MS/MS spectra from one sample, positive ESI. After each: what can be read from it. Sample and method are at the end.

dict(Title="F1", PrecursorMz=274.1464, PrecursorCharge="1+", mz=[93.070,95.085,97.065,107.085,109.101,122.027,135.117,136.121,153.127,214.144], y=[34.4,12.0,5.0,32.8,6.8,6.6,100.0,4.9,15.8,6.9], ann=["C7H9+","C7H11+","C6H9O+","C8H11+","C8H13+","C3H8NO2S+","C10H15+","","C10H17O+","C11H20NO3+"])
The ion is C13H24NO3S+. (p = 0.99). Retention 1.9 min.

dict(Title="F2", PrecursorMz=259.2011, PrecursorCharge="1+", mz=[61.040,86.096,120.081,128.107,142.123,145.133,159.149,181.086,215.175,241.191], y=[12.5,68.8,12.0,39.3,39.2,84.7,63.5,12.3,91.2,100.0], ann=["","C5H12N+","C8H10N+","C7H14NO+","C8H16NO+","C7H17N2O+","C8H19N2O+","","C11H23N2O2+","C13H25N2O2+"])
Ion C13H27N2O3+, likely [M+H]+ of C13H26N2O3; structure open. (p = 0.95). Retention 2.0 min.

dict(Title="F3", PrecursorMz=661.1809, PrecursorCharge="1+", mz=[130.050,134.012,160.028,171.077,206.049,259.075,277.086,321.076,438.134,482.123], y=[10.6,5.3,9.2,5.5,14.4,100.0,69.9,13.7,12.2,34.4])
Unassigned. Retention 1.5 min.

dict(Title="F4", PrecursorMz=418.1342, PrecursorCharge="1+", mz=[61.040,85.028,86.096,139.039,163.039,165.055,179.070,207.065,225.076,226.079], y=[6.8,5.5,6.9,6.3,24.5,61.8,6.1,42.5,100.0,5.6], ann=["","C4H5O2+","","C7H7O3+","C9H7O3+","C9H9O3+","C10H11O3+","C11H11O4+","C11H13O5+",""])
Ion C17H24NO11+, likely [M+NH4]+ of C17H20O11; structure open. (p = 0.99). Retention 1.8 min.

dict(Title="F5", PrecursorMz=328.1384, PrecursorCharge="1+", mz=[85.028,86.096,87.044,103.039,103.075,125.023,209.044,227.055,265.128,328.139], y=[21.1,31.2,12.0,93.8,18.5,49.2,100.0,21.9,13.4,41.7], ann=["C4H5O2+","C5H12N+","C4H7O2+","C4H7O3+","C5H11O2+","C6H5O3+","C10H9O5+","C10H11O6+","","C15H22NO7+ precursor"])
The ion is C15H22NO7+. (p = 0.97). Retention 1.8 min.

dict(Title="F6", PrecursorMz=352.1494, PrecursorCharge="1+", mz=[95.085,100.039,120.081,127.050,141.091,159.076,159.102,166.086,177.103,187.071], y=[23.4,50.2,100.0,32.7,40.3,43.7,35.2,81.0,22.3,56.1], ann=["C7H11+","C4H6NO2+","C8H10N+","C5H7N2O2+","C8H13O2+","C6H11N2O3+","C8H15O3+","C9H12NO2+","C10H13N2O+","C7H11N2O4+"])
Ion C16H22N3O6+, likely [M+H]+ of C16H21N3O6; structure open. (p = 0.95). Retention 1.9 min.

dict(Title="F7", PrecursorMz=497.1281, PrecursorCharge="1+", mz=[114.066,139.039,150.127,153.055,163.039,303.086], y=[21.8,70.1,4.0,100.0,8.2,5.2], ann=["","C7H7O3+","","C8H9O3+","C9H7O3+","C16H15O6+"])
Ion C22H25O13+, likely [M+H]+ of C22H24O13; structure open. (p = 0.96). Retention 2.0 min.

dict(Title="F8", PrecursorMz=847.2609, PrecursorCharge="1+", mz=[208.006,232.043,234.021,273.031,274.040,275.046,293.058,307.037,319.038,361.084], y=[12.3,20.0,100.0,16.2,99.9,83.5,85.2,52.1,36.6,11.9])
No confident match or formula. Retention 1.5 min.

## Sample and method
Species: Homo sapiens
MS platform: Q Exactive
Study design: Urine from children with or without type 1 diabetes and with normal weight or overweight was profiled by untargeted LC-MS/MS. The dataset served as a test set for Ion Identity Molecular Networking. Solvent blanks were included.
Clinical group: no diabetes, overweight
Method: C18 RP-UHPLC, positive mode, Q Exactive
Material: urine
Data set: IIN - Seed Urine Data
Keywords: Urine, Diabetes, Human
